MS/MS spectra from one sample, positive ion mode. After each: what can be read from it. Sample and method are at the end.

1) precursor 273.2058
m/z 57.0704 296 "C4H9+", 69.0702 751 "C5H9+", 81.0700 518 "C6H9+", 95.0857 999 "C7H11+", 109.1012 488 "C8H13+", 121.1011 500 "C9H13+", 135.1165 584 "C10H15+", 149.1325 294 "C11H17+", 155.9744 525, 191.1793 650 "C14H23+", 231.1777 245, 254.2473 192, 256.1270 677, 273.2069 282 "C15H29O4+ (precursor)".
-> Likely formula C15H28O4 ([M+H]+, ion C15H29O4+). Confidence 0.97. RT = 337 s.
Candidates for C15H28O4 [M+H]+, with the chance of each: Pentadecanedioic acid, O=C(O)CCCCCCCCCCCCCC(=O)O, p=45% | something else, p=55%

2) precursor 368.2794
m/z 60.0813 158 "C3H10N+", 67.0546 34, 69.0702 33, 81.0701 46 "C6H9+", 85.0285 999 "C4H5O2+", 109.1013 31, 123.1167 30, 144.1023 33, 189.1640 55 "C14H21+", 221.0440 50, 368.2805 438 "C21H38NO4+ (precursor)".
-> Ion formula C21H38NO4+; adduct and structure open. Confidence 1.00. RT = 321 s

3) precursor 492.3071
m/z 60.0811 34, 86.0965 248 "C5H12N+", 89.0596 38, 104.1069 867 "C5H14NO+", 124.9997 99 "C2H6O4P+", 133.0862 28, 171.9908 22, 184.0734 999 "C5H15NO4P+", 250.1786 30, 326.3545 21, 391.9524 25, 437.6610 24, 474.2969 33, 492.3076 101 "C24H47NO7P+ (precursor)".
-> Lipid: LPC 16:2 (C24H46NO7P, [M+H]+). RT = 332 s

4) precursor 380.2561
m/z 67.0546 31 "C5H7+", 79.0544 34 "C6H7+", 81.0700 37 "C6H9+", 82.0653 189 "C5H8N+", 93.0699 69 "C7H9+", 95.0855 27 "C7H11+", 96.0807 40 "C6H10N+", 107.0855 27 "C8H11+", 121.1012 28 "C9H13+", 135.1168 25 "C10H15+", 262.2527 26, 264.2685 999, 265.2717 113.
-> Lipid SPBP 18:1;O2 (C18H38NO5P, [M+H]+), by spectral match. RT = 336 s

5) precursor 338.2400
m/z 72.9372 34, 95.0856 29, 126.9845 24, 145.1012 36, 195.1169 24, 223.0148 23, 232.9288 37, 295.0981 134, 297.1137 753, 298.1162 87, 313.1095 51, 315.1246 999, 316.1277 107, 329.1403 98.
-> Unassigned. RT = 330 s

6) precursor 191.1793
m/z 69.0702 80 "C5H9+", 83.0857 183 "C6H11+", 93.0699 86 "C7H9+", 95.0856 89 "C7H11+", 105.9630 329, 107.0856 202 "C8H11+", 109.1013 117 "C8H13+", 121.1012 389 "C9H13+", 128.0192 98, 135.0805 94, 135.1168 999 "C10H15+", 149.1327 128 "C11H17+", 149.9527 67, 191.1794 364 "C14H23+ (precursor)".
-> Ion formula C14H23+; adduct and structure open. Confidence 1.00. RT = 320 s

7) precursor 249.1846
m/z 67.0546 297 "C5H7+", 81.0701 405 "C6H9+", 84.9600 553, 93.0700 600 "C7H9+", 95.0857 426 "C7H11+", 107.0854 346 "C8H11+", 109.1012 334 "C8H13+", 119.0855 352 "C9H11+", 121.1011 552 "C9H13+", 133.1007 363 "C10H13+", 143.9967 261, 185.0487 268, 189.1640 413 "C14H21+", 249.1850 999 "C16H25O2+ (precursor)".
-> Ion formula C16H25O2+; adduct and structure open. Confidence 1.00. RT = 338 s

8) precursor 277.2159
m/z 67.0546 442 "C5H7+", 79.0545 403 "C6H7+", 81.0701 599 "C6H9+", 93.0699 969 "C7H9+", 95.0855 497 "C7H11+", 107.0858 666 "C8H11+", 109.1013 318 "C8H13+", 119.0848 288 "C9H11+", 121.1012 999 "C9H13+", 131.0848 290 "C10H11+", 133.1010 376 "C10H13+", 135.1169 669 "C10H15+", 147.1161 303 "C11H15+", 259.2036 297.
-> Ion formula C18H29O2+; adduct and structure open. Confidence 1.00. RT = 324 s

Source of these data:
Species: Mus musculus
Mass spectrometer: Q Exactive
Preparation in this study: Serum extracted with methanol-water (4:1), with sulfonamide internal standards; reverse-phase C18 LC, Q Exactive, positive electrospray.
Extract: methanol-water (4:1)
Health: healthy
Strain: C57BL/6N
Treatment: control (no sleep deprivation)
Method: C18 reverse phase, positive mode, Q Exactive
Material: serum
Title: ONR Primary - plasma
Repository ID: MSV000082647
